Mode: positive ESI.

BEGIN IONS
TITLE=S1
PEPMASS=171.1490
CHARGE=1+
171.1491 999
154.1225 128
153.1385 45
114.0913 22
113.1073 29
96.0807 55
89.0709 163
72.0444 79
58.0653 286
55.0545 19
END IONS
Likely formula C9H18N2O ([M+H]+, ion C9H19N2O+). RT = 1.7 min.
Possible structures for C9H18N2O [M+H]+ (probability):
- CC1(C)CC(=NO)CC(C)(C)N1 0.10
- other 0.90
Assigned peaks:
- 55.0545: C4H7+
- 58.0653: C3H8N+
- 72.0444: C3H6NO+ (loss of C6H13N)
- 89.0709: C3H9N2O+ (loss of C6H10)
- 96.0807: C6H10N+ (loss of C3H9NO)
- 113.1073: C6H13N2+ (loss of C3H6O)
- 114.0913: C6H12NO+ (loss of C3H7N)
- 153.1385: C9H17N2+ (loss of H2O)
- 154.1225: C9H16NO+ (loss of NH3)
- 171.1491: precursor

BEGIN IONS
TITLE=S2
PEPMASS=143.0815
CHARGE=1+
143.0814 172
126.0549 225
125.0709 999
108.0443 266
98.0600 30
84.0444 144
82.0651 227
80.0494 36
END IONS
Likely formula C6H10N2O2 ([M+H]+, ion C6H11N2O2+). RT = 1.7 min.
Assigned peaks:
- 82.0651: C5H8N+ (loss of CH3NO2)
- 84.0444: C4H6NO+ (loss of C2H5NO)
- 108.0443: C6H6NO+ (loss of H2O + NH3)
- 125.0709: C6H9N2O+ (loss of H2O)
- 126.0549: C6H8NO2+ (loss of NH3)
- 143.0814: precursor

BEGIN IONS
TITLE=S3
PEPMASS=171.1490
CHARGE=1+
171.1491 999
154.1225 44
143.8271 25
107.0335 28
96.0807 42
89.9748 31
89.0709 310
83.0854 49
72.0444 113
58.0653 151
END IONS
Likely formula C9H18N2O ([M+H]+, ion C9H19N2O+). RT = 1.8 min.
Assigned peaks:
- 58.0653: C3H8N+
- 72.0444: C3H6NO+ (loss of C6H13N)
- 83.0854: C6H11+ (loss of C3H8N2O)
- 89.0709: C3H9N2O+ (loss of C6H10)
- 96.0807: C6H10N+ (loss of C3H9NO)
- 154.1225: C9H16NO+ (loss of NH3)
- 171.1491: precursor

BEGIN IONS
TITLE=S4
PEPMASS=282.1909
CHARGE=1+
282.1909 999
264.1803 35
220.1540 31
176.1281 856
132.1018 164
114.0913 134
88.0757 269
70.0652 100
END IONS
Composition C12H28NO6+; not identified further. RT = 2.1 min.
Assigned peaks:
- 70.0652: C4H8N+
- 88.0757: C4H10NO+
- 114.0913: C6H12NO+
- 132.1018: C6H14NO2+
- 176.1281: C8H18NO3+
- 264.1803: C12H26NO5+ (loss of H2O)
- 282.1909: precursor

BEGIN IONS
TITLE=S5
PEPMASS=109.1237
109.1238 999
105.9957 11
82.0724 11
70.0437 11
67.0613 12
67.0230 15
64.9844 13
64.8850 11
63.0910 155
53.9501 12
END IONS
Unassigned. RT = 2.1 min

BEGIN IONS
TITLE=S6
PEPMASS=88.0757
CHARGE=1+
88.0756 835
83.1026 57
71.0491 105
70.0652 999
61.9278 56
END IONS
Likely formula C4H9NO ([M+H]+, ion C4H10NO+). RT = 2.1 min.
Possible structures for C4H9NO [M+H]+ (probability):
- 3-iminobutan-2-ol, CC(=N)C(C)O 0.06
- 4-iminobutan-2-ol, CC(O)CC=N 0.06
- 4-iminobutan-1-ol, N=CCCCO 0.05
- other 0.83
Assigned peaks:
- 70.0652: C4H8N+ (loss of H2O)
- 71.0491: C4H7O+ (loss of NH3)
- 88.0756: precursor

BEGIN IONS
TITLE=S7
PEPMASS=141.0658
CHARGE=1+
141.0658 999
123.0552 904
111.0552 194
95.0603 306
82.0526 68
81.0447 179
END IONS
Likely formula C6H8N2O2 ([M+H]+, ion C6H9N2O2+). RT = 2.3 min.
Possible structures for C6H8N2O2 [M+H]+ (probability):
- 2-hydroxy-3-(1H-imidazol-5-yl)propanal, O=CC(O)Cc1cnc[nH]1 0.32
- imidazole propionate, O=C(O)CCc1c[nH]cn1 0.03
- other 0.65
Assigned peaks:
- 81.0447: C4H5N2+ (loss of C2H4O2)
- 95.0603: C5H7N2+ (loss of CH2O2)
- 111.0552: C5H7N2O+ (loss of CH2O)
- 123.0552: C6H7N2O+ (loss of H2O)
- 141.0658: precursor

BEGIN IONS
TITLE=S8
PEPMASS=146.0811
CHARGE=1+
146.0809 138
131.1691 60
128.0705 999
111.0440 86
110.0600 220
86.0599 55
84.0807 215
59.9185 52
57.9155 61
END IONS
Likely formula C6H11NO3 ([M+H]+, ion C6H12NO3+). RT = 3.1 min.
Assigned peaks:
- 84.0807: C5H10N+ (loss of CH2O3)
- 86.0599: C4H8NO+ (loss of C2H4O2)
- 110.0600: C6H8NO+ (loss of 2 H2O)
- 111.0440: C6H7O2+ (loss of H2O + NH3)
- 128.0705: C6H10NO2+ (loss of H2O)
- 146.0809: precursor

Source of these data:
Species: Komagataella phaffii
Mass spectrometer: Q Exactive HF
Method: HILIC BEH Amide, positive mode, DDA, Q Exactive HF
Title: Komagataella phaffii metabolites BEH Amide 50mM HCOONH4
MassIVE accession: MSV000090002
